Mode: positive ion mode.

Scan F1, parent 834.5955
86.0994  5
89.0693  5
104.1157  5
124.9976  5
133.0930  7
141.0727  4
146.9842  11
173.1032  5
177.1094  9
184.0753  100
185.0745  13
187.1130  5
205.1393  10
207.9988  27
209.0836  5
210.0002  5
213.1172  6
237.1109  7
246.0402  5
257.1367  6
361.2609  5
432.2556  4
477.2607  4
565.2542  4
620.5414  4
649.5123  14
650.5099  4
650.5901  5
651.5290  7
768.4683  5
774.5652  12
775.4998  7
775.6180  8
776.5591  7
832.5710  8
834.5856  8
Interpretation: [M+H]+ of PC 40:6, C48H84NO8P. Estimated probability 0.93. Observed at 9.2 min.
Peaks: 146.9842 C4H4O4P+ | 184.0753 C12H10NO+ | 187.1130 C13H15O+ | 246.0402 C12H8NO5+ | 432.2556 C28H34NO3+ | 477.2607 C23H42O8P+ | 650.5901 C44H76NO2+ (C4H9O6P lost) | 776.5591 C45H79NO7P+ (C3H6O lost)

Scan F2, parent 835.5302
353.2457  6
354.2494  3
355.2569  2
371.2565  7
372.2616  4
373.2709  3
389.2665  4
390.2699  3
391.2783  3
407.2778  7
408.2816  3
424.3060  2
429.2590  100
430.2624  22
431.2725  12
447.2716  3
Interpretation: Ion formula C48H76NaO10+; adduct and structure open. Estimated probability 0.97. Observed at 5.3 min.
Peaks: 353.2457 C22H34NaO2+ | 371.2565 C22H36NaO3+ | 389.2665 C22H38NaO4+ | 407.2778 C22H40NaO5+ | 429.2590 C33H33+

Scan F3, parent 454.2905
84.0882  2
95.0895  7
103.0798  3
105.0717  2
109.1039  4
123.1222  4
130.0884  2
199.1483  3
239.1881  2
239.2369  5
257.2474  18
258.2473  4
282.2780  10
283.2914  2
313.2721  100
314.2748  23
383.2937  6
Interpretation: [M+H]+ of LPE 16:0, C21H44NO7P (rule-based lipid annotation). Observed at 6.4 min.
Peaks: 239.2369 C16H31O+ | 257.2474 C16H33O2+ (C5H12NO5P lost) | 383.2937 C19H44O5P+ (C2HNO2 lost)

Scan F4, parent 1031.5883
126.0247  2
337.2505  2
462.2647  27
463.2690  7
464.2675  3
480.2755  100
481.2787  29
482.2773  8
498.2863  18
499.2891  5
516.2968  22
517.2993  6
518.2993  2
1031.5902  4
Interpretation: Ion formula C52H91N2O14S2+; adduct and structure open. Estimated probability 1.00. Observed at 4.2 min.
Peaks: 462.2647 C29H36NO4+ | 1031.5902 C52H91N2O14S2+ (precursor)

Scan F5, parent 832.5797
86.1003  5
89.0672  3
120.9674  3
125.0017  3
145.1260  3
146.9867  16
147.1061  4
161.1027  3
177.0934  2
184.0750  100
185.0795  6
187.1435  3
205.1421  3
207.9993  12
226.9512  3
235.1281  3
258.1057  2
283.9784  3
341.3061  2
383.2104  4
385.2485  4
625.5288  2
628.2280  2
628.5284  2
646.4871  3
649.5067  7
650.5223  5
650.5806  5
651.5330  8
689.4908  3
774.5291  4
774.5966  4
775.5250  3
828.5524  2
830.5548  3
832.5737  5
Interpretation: C48H83NO8P+; most likely C48H82NO8P as [M+H]+. No structure assigned. Estimated probability 0.98. Observed at 9.4 min.
Peaks: 184.0750 C12H10NO+

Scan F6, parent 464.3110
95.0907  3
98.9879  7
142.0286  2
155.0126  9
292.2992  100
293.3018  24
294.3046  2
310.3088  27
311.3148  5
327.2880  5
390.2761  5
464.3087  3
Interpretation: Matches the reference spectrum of LPE O-18:2: C23H46NO6P, ion [M+H]+. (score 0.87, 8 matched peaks). Observed at 6.8 min.
Peaks: 292.2992 C20H38N+ (C3H9O6P lost) | 390.2761 C20H41NO4P+ (C3H6O2 lost) | 464.3087 C23H47NO6P+ (precursor)

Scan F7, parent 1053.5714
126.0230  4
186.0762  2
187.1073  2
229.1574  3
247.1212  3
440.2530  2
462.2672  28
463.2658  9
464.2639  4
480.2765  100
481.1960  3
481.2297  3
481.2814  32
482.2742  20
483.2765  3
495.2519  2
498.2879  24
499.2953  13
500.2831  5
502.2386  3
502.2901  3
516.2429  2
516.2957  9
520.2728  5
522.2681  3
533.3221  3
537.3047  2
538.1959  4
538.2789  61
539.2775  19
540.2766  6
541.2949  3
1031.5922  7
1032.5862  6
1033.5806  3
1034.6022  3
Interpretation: Best ion formula, uncertain: C52H90N2NaO14S2+. Estimated probability 0.65. Observed at 4.2 min.
Peaks: 126.0230 C2H8NO3S+

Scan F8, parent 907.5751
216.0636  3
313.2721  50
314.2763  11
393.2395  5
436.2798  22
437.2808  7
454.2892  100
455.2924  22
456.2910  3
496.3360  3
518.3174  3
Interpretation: Ion formula C42H89N2O14P2+; adduct and structure open. Estimated probability 1.00. Observed at 6.6 min.

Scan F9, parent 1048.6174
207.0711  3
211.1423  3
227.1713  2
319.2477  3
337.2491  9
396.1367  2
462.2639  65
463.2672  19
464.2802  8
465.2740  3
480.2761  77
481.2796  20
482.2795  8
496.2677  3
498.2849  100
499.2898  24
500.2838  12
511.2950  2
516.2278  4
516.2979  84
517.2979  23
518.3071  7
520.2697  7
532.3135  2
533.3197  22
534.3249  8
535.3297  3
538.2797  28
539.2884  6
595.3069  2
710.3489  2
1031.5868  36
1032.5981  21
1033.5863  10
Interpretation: No annotation. Observed at 4.7 min.

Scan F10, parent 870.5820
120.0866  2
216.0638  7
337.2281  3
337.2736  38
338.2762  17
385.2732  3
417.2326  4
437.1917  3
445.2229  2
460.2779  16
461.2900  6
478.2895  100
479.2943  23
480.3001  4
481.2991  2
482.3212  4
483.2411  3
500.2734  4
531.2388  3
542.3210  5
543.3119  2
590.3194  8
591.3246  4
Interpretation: Not annotated. Observed at 6.3 min.

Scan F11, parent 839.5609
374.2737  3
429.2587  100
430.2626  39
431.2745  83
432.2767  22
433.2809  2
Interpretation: Ion formula C48H80NaO10+; adduct and structure open. Estimated probability 1.00. Observed at 5.2 min.
Peaks: 429.2587 C33H33+ | 431.2745 C33H35+

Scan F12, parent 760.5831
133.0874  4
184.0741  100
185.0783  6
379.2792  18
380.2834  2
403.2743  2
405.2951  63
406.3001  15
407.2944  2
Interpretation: Fragments are those of a phosphatidylcholine. Mass fits PC 34:1, C42H82NO8P, as [M+H]+. Sum composition; the individual chains are not resolved. Observed at 8.5 min.
Peaks: 184.0741 C5H15NO4P+

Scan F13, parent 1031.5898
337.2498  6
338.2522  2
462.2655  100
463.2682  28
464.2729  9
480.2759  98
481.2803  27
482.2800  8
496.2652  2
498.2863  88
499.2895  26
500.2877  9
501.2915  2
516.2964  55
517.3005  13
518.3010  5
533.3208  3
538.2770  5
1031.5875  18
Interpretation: Ion formula C52H91N2O14S2+; adduct and structure open. Estimated probability 1.00. Observed at 4.7 min.
Peaks: 337.2498 C19H33N2O3+ | 462.2655 C29H36NO4+ | 1031.5875 C52H91N2O14S2+ (precursor)

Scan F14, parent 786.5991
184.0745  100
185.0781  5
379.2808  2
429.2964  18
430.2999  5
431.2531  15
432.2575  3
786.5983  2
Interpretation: phosphatidylcholine; PC 36:2; C44H84NO8P; [M+H]+. Observed at 8.4 min.
Peaks: 184.0745 C5H15NO4P+ | 429.2964 C20H46O7P+ | 786.5983 C44H85NO8P+ (precursor)

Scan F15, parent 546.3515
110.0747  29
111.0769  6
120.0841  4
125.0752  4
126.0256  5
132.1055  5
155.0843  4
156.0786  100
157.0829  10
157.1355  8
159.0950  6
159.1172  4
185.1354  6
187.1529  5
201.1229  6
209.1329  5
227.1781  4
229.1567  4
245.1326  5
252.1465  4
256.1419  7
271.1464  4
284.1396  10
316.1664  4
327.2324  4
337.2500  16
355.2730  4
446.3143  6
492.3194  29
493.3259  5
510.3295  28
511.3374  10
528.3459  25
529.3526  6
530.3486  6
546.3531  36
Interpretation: Level 3: C30H47N3O6 | [M+H]+ | His-CA or isomer | CC(CCC(=O)NC(Cc1c[nH]cn1)C(=O)O)C1CCC2C3C(O)CC4CC(O)CCC4(C)C3CC(O)C12C The spectrum does not separate it from His-bMCA (CC(CCC(=O)NC(Cc1c[nH]cn1)C(=O)O)C1CCC2C3C(O)C(O)C4CC(O)CCC4(C)C3CCC12C). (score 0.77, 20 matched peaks). Observed at 4.5 min.
Peaks: 159.1172 C12H15+ | 209.1329 C16H17+ | 337.2500 C19H33N2O3+ | 492.3194 C27H44N2O6+• | 493.3259 C27H45N2O6+ (C3H3N lost) | 528.3459 C30H46N3O5+ (H2O lost) | 546.3531 C30H48N3O6+ (precursor)

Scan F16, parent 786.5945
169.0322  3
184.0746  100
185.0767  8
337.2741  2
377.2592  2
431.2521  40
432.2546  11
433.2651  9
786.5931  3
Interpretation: [M+H]+ of PC 36:2, C44H84NO8P (rule-based lipid annotation). Observed at 7.9 min.
Peaks: 184.0746 C5H15NO4P+ | 786.5931 C44H85NO8P+ (precursor)

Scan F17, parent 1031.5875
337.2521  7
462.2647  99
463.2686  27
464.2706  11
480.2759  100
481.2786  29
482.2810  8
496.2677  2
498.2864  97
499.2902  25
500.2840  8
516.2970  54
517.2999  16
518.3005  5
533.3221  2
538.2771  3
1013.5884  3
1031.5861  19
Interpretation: Ion formula C52H91N2O14S2+; adduct and structure open. Estimated probability 0.94. Observed at 4.7 min.
Peaks: 462.2647 C29H36NO4+ | 1031.5861 C52H91N2O14S2+ (precursor)

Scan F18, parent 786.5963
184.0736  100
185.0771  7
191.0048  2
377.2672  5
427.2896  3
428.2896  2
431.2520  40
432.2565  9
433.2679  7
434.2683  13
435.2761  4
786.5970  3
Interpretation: PC 36:2, C44H84NO8P, [M+H]+; phosphatidylcholine by its class-specific fragments. Observed at 8.0 min.
Peaks: 184.0736 C5H15NO4P+ | 434.2683 C21H41NO6P+ | 786.5970 C44H85NO8P+ (precursor)

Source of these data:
Species: Mus musculus
Mass spectrometer: maXis 4G
Treatment: taurocholic acid gavage
Extract: methanol-water (7:3)
Material: ileum
Study: Bile acids gavage experiment
Accession: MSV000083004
